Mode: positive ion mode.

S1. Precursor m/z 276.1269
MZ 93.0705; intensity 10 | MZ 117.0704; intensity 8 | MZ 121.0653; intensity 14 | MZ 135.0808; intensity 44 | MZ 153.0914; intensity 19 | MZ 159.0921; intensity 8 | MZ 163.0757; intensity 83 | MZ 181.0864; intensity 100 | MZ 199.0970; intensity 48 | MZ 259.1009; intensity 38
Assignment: Peaks explained: 199.0970 C10H15O4+, 181.0864 C10H13O3+, 163.0757 C10H11O2+, 135.0808 C9H11O+. Ion formula C12H22NO4S+; adduct and structure open. Confidence 0.99. tR 595 s.

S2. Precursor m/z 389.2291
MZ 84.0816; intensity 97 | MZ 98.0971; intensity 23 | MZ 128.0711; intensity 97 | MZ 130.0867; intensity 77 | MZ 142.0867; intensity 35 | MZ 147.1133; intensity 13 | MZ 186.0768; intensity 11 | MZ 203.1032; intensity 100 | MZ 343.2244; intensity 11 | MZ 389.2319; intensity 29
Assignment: Fragment formulas: 203.1032 C8H15N2O4+, 84.0816 C5H10N+. Likely formula C18H32N2O7 ([M+H]+, ion C18H33N2O7+). Likely class: Carboxylic acids and derivatives. Confidence 0.94. tR 595 s.

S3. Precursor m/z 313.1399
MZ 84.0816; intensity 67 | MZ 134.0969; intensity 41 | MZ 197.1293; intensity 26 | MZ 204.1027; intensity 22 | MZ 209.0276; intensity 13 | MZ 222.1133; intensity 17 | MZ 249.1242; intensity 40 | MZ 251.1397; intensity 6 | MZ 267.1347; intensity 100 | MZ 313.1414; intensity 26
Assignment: Peaks explained: 267.1347 C13H19N2O4+, 249.1242 C13H17N2O3+, 204.1027 C12H14NO2+, 197.1293 C10H17N2O2+, 134.0969 C9H12N+, 84.0816 C5H10N+. Tentative composition C14H21N2O6+. Confidence 0.58. tR 595 s.
Structure candidates for C14H17NO6 [M+NH4]+, most likely first: 0.12 2-[[(1R)-1-carboxy-2-phenylethyl]amino]pentanedioic acid, O=C(O)CCC(NC(Cc1ccccc1)C(=O)O)C(=O)O | 0.88 something else

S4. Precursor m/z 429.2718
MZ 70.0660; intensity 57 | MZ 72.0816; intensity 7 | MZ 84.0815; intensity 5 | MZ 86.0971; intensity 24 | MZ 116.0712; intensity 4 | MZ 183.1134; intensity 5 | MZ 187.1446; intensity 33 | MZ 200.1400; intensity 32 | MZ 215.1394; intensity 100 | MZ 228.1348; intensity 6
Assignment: Fragments: 215.1394 C10H19N2O3+, 70.0660 C4H8N+. Ion formula C20H37N4O6+; adduct and structure open. Confidence 1.00. tR 595 s.

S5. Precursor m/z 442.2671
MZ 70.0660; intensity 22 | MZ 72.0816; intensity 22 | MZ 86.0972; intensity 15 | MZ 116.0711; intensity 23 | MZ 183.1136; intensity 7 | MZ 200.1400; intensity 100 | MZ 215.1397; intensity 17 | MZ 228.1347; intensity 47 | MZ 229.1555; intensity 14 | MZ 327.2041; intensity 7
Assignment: Fragments: 228.1347 C10H18N3O3+, 200.1400 C9H18N3O2+, 116.0711 C5H10NO2+. Likely formula C20H35N5O6 ([M+H]+, ion C20H36N5O6+). Confidence 0.98. tR 596 s.

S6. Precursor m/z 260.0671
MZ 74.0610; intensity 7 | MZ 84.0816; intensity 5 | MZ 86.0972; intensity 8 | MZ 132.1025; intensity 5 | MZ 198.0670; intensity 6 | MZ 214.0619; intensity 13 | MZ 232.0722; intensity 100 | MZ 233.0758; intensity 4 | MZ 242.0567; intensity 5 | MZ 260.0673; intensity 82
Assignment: Main product ions: 232.0722 C11H10N3O3+, 214.0619 C11H8N3O2+, 198.0670 C11H8N3O+. Likely formula C12H9N3O4 ([M+H]+, ion C12H10N3O4+). Confidence 0.86. tR 596 s.

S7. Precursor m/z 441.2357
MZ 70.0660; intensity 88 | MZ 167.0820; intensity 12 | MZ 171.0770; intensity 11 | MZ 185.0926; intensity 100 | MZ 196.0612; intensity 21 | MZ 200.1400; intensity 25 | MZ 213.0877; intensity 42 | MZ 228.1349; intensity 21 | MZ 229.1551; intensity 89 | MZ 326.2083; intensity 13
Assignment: Assigned ions: 229.1551 C11H21N2O3+, 213.0877 C9H13N2O4+, 185.0926 C8H13N2O3+, 70.0660 C4H8N+. Likely formula C20H32N4O7 ([M+H]+, ion C20H33N4O7+). Confidence 0.99. tR 597 s.

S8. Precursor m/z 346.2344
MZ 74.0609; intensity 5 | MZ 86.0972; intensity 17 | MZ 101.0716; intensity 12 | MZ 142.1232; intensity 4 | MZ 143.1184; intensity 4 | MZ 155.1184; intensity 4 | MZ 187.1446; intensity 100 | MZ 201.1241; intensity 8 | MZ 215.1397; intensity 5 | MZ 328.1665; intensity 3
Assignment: Fragments: 201.1241 C9H17N2O3+, 187.1446 C9H19N2O2+, 101.0716 C4H9N2O+, 86.0972 C5H12N+. Likely formula C16H31N3O5 ([M+H]+, ion C16H32N3O5+). Confidence 0.96. tR 597 s.

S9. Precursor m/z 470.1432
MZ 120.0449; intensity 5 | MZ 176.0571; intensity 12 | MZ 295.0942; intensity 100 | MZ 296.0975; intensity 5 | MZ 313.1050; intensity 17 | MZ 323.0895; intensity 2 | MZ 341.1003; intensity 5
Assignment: Peaks explained: 341.1003 C15H13N6O4+, 120.0449 C7H6NO+. Likely formula C20H19N7O7 ([M+H]+, ion C20H20N7O7+). Confidence 0.98. tR 597 s.
Structure candidates for C20H19N7O7 [M+H]+, most likely first: 0.45 N=c1nc(O)c2nc(CN(C=O)c3ccc(C(=O)NC(CCC(=O)O)C(=O)O)cc3)cnc2[nH]1 | 0.55 something else

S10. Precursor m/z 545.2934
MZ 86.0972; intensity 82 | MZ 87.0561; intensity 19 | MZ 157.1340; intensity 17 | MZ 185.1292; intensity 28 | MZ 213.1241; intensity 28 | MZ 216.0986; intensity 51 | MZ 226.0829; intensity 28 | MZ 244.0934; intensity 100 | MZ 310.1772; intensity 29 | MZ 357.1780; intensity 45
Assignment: Peaks explained: 357.1780 C15H25N4O6+, 244.0934 C9H14N3O5+, 216.0986 C8H14N3O4+, 86.0972 C5H12N+. Likely formula C23H40N6O9 ([M+H]+, ion C23H41N6O9+). Confidence 0.97. tR 598 s.

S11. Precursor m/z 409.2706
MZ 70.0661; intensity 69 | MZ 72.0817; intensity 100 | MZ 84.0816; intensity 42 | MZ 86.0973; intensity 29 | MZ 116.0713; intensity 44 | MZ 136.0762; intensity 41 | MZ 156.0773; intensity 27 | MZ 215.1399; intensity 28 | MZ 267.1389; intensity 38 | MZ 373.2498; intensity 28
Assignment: Fragment formulas: 116.0713 C5H10NO2+, 84.0816 C5H10N+, 72.0817 C4H10N+, 70.0661 C4H8N+. Likely formula C22H36N2O5 ([M+H]+, ion C22H37N2O5+). Confidence 0.80. tR 598 s.

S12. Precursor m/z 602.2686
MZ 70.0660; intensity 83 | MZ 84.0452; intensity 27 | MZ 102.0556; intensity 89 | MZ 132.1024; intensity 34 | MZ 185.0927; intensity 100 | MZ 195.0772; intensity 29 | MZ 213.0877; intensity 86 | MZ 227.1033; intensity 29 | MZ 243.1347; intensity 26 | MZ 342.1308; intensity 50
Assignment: Peaks explained: 342.1308 C14H20N3O7+, 213.0877 C9H13N2O4+, 185.0927 C8H13N2O3+, 132.1024 C6H14NO2+, 102.0556 C4H8NO2+, 70.0660 C4H8N+. Likely formula C25H39N5O12 ([M+H]+, ion C25H40N5O12+). Confidence 0.98. tR 599 s.
Structure candidates for C25H39N5O12 [M+H]+, most likely first: 0.05 CC(C)CC(NC(=O)C(CCC(=O)O)NC(=O)C(CCC(=O)O)NC(=O)C1CCCN1C(=O)C(N)CC(=O)O)C(=O)O (in silico) | 0.05 CCC(C)C(NC(=O)C(CCC(=O)O)NC(=O)C(CCC(=O)O)NC(=O)C1CCCN1C(=O)C(N)CC(=O)O)C(=O)O (in silico) | 0.90 something else

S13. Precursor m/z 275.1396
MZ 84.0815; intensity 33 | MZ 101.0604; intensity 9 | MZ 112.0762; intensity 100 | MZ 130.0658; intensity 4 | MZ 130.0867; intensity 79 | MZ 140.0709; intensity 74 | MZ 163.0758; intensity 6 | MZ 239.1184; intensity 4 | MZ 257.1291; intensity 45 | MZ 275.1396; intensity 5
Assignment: Assigned ions: 257.1291 C15H17N2O2+, 140.0709 C7H10NO2+, 130.0867 C6H12NO2+, 112.0762 C6H10NO+. Likely formula C15H18N2O3 ([M+H]+, ion C15H19N2O3+). Confidence 0.96. tR 600 s.
Structure candidates for C15H18N2O3 [M+H]+, most likely first: 0.10 O=C(O)CCCCNCC(=O)c1c[nH]c2ccccc12 (in silico) | 0.90 something else

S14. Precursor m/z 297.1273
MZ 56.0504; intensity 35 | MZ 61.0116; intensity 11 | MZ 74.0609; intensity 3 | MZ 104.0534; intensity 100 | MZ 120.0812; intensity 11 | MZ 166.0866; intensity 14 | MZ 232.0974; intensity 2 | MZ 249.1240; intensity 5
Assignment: Fragment formulas: 249.1240 C13H17N2O3+, 166.0866 C9H12NO2+, 120.0812 C8H10N+, 104.0534 C4H10NS+, 61.0116 C2H5S+, 56.0504 C3H6N+. Neutral formula C14H20N2O3S ([M+H]+); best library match H-Met-Phe-OH, SMILES CSCCC(N)C(=O)NC(Cc1ccccc1)C(=O)O. tR 601 s.

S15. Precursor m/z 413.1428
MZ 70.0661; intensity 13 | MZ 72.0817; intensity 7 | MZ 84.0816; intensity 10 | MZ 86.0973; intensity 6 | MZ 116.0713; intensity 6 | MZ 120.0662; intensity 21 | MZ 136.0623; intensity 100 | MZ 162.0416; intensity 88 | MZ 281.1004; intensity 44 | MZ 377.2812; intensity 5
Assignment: Fragment formulas: 136.0623 C5H6N5+, 120.0662 C4H10NO3+. [M+H]+ of C15H20N6O8. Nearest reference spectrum N6-Threonylcarbamoyladenosine, CC(O)C(NC(=O)Nc1ncnc2c1ncn2C1OC(CO)C(O)C1O)C(=O)O; the fit is partial, so an isomer is as likely. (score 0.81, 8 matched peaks). tR 601 s.

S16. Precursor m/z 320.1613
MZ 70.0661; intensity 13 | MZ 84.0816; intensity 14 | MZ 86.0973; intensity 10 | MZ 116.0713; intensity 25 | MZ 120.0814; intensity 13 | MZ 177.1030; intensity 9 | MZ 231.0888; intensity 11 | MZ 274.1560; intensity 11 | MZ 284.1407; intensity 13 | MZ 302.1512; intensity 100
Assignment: Likely formula C16H21N3O4 ([M+H]+, ion C16H22N3O4+). Confidence 0.90. tR 601 s.
Structure candidates for C16H21N3O4 [M+H]+, most likely first: 0.35 Gly-Phe-Pro, NCC(=O)NC(Cc1ccccc1)C(=O)N1CCCC1C(=O)O | 0.08 Phe-Gly-Pro, NC(Cc1ccccc1)C(=O)NCC(=O)N1CCCC1C(=O)O | 0.57 something else

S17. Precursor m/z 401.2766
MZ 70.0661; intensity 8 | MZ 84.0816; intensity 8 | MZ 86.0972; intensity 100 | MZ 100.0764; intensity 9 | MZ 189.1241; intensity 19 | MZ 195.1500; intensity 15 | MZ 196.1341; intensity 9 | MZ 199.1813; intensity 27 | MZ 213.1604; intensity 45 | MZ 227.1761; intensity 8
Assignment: Fragment formulas: 213.1604 C11H21N2O2+, 199.1813 C11H23N2O+, 196.1341 C11H18NO2+, 195.1500 C11H19N2O+, 189.1241 C8H17N2O3+, 86.0972 C5H12N+. Likely formula C19H36N4O5 ([M+H]+, ion C19H37N4O5+). Confidence 0.98. tR 601 s.

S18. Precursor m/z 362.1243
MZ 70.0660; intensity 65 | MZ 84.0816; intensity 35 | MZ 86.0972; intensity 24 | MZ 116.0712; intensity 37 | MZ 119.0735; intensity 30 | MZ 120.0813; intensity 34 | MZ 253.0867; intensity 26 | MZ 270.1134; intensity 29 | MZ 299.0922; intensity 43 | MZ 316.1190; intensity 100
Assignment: Fragments: 316.1190 C17H18NO5+, 299.0922 C17H15O5+, 70.0660 C4H8N+. Ion formula C18H20NO7+; adduct and structure open. Confidence 0.99. tR 602 s.

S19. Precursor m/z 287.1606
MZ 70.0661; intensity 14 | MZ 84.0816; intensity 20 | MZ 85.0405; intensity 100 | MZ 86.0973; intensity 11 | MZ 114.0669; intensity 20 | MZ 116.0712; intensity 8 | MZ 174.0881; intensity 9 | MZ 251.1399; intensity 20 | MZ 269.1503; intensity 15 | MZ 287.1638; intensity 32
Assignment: Tentative composition C13H23N2O5+. Another ion of the same compound would help confirm this. Confidence 0.57. tR 602 s.

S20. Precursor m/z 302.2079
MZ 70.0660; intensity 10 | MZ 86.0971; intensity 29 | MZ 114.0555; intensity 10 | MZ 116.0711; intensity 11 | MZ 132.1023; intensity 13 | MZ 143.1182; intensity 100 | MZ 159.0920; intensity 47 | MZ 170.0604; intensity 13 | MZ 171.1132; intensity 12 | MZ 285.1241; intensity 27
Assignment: Main product ions: 159.0920 C10H11N2+, 143.1182 C7H15N2O+, 132.1023 C6H14NO2+, 86.0971 C5H12N+. Likely formula C14H27N3O4 ([M+H]+, ion C14H28N3O4+). Confidence 0.91. tR 603 s.

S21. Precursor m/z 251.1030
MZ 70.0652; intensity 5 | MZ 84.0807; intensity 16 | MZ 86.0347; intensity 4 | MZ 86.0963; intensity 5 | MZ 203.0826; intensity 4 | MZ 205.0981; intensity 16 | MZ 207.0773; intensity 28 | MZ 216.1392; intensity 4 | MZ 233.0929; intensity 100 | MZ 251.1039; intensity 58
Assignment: Main product ions: 233.0929 C12H13N2O3+, 207.0773 C10H11N2O3+, 205.0981 C11H13N2O2+. Ion formula C12H15N2O4+; adduct and structure open. Confidence 0.96. tR 603 s.

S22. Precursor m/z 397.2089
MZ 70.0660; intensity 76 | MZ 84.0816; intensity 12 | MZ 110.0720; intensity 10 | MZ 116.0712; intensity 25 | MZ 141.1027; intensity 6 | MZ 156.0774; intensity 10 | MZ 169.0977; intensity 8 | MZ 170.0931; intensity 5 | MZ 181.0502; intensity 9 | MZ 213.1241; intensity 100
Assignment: Peaks explained: 213.1241 C10H17N2O3+, 116.0712 C5H10NO2+, 84.0816 C5H10N+, 70.0660 C4H8N+. Likely formula C18H28N4O6 ([M+H]+, ion C18H29N4O6+). Likely class: Polypeptides. Confidence 0.97. tR 603 s.
Structure candidates for C18H28N4O6 [M+H]+, most likely first: 0.13 CC(=O)NC(C)C(=O)NC(C)C(=O)N1CCCC1C(=O)N1CCCC1C(=O)O (in silico) | 0.87 something else

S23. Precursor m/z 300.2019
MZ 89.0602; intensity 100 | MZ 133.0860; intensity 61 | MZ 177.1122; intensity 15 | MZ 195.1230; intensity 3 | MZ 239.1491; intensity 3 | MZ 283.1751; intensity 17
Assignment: Main product ions: 133.0860 C6H13O3+, 89.0602 C4H9O2+. [M+NH4]+ of C12H26O7: Hexaethylene glycol, OCCOCCOCCOCCOCCOCCO, or an isomer much like it. Confidence 0.95. tR 604 s.
Structure candidates for C12H26O7 [M+NH4]+, most likely first: 0.47 Hexaethylene glycol, OCCOCCOCCOCCOCCOCCO | 0.53 something else

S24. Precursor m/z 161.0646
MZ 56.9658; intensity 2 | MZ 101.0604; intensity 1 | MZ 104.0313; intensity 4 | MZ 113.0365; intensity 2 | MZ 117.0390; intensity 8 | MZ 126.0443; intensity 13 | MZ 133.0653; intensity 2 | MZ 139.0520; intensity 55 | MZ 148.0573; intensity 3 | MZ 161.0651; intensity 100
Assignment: Not annotated. tR 605 s.

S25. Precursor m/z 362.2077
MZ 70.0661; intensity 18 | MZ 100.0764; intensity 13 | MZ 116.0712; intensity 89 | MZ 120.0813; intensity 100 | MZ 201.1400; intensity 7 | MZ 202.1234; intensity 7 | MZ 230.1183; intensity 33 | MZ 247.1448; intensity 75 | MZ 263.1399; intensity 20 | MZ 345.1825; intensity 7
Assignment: Assigned ions: 247.1448 C14H19N2O2+, 230.1183 C14H16NO2+, 120.0813 C8H10N+, 116.0712 C5H10NO2+. Likely formula C19H27N3O4 ([M+H]+, ion C19H28N3O4+). Confidence 0.99. tR 607 s.
Structure candidates for C19H27N3O4 [M+H]+, most likely first: 0.17 NCCCCC(=O)NC(Cc1ccccc1)C(=O)N1CCCC1C(=O)O (in silico) | 0.04 Val-Phe-Pro, CC(C)C(N)C(=O)NC(Cc1ccccc1)C(=O)N1CCCC1C(=O)O | 0.79 something else

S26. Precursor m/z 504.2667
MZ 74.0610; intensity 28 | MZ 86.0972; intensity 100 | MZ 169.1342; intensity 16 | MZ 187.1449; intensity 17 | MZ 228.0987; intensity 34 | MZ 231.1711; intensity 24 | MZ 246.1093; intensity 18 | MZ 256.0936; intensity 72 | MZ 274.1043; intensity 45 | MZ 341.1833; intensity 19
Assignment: Fragments: 274.1043 C10H16N3O6+, 256.0936 C10H14N3O5+, 86.0972 C5H12N+. Likely formula C21H37N5O9 ([M+H]+, ion C21H38N5O9+). Confidence 0.99. tR 607 s.

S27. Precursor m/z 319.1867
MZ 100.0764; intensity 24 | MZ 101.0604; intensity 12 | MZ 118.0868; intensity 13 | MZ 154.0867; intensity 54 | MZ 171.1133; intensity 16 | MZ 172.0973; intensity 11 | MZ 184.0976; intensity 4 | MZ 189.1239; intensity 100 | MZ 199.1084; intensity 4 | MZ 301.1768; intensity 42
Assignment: Peaks explained: 301.1768 C14H25N2O5+, 189.1239 C8H17N2O3+, 154.0867 C8H12NO2+. Likely formula C14H26N2O6 ([M+H]+, ion C14H27N2O6+). Confidence 0.98. tR 608 s.
Structure candidates for C14H26N2O6 [M+H]+, most likely first: 0.11 CC(C)(CO)C(O)C(=O)NCCC(=O)NCCCCC(=O)O (in silico) | 0.89 something else

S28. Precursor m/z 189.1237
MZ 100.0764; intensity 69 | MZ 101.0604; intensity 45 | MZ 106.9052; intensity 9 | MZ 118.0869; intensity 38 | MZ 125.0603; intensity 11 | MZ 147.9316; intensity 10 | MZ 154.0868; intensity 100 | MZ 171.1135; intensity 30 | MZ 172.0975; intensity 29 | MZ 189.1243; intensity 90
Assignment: Ion formula C8H17N2O3+; adduct and structure open. Confidence 1.00. tR 609 s.

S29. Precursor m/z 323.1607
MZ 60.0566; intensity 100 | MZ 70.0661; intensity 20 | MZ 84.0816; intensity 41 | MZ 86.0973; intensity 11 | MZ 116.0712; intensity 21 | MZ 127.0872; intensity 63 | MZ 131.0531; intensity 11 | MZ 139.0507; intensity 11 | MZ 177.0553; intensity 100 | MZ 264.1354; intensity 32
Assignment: Assigned ions: 177.0553 C10H9O3+, 127.0872 C6H11N2O+, 116.0712 C5H10NO2+, 84.0816 C5H10N+. Likely formula C16H22N2O5 ([M+H]+, ion C16H23N2O5+). Confidence 0.93. tR 609 s.

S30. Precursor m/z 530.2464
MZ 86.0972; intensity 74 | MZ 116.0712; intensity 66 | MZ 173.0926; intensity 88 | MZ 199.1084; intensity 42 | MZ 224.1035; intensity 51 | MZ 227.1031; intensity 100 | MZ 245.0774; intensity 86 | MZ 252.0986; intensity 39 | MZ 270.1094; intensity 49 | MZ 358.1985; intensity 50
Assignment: Main product ions: 245.0774 C9H13N2O6+, 227.1031 C10H15N2O4+, 224.1035 C10H14N3O3+, 173.0926 C7H13N2O3+, 116.0712 C5H10NO2+, 86.0972 C5H12N+. Likely formula C22H35N5O10 ([M+H]+, ion C22H36N5O10+). Confidence 0.99. tR 609 s.

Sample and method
Organism: Mus musculus
Acquired on: Q-Exactive
Preparation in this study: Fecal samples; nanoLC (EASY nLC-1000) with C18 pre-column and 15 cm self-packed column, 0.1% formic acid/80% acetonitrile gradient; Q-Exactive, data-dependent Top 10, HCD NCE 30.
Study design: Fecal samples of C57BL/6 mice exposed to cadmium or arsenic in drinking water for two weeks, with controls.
Sample metadata: material: feces; time: 2 weeks exposure; method: nanoLC Q-Exactive positive DDA; medium: drinking water; strain: C57BL/6
Dataset: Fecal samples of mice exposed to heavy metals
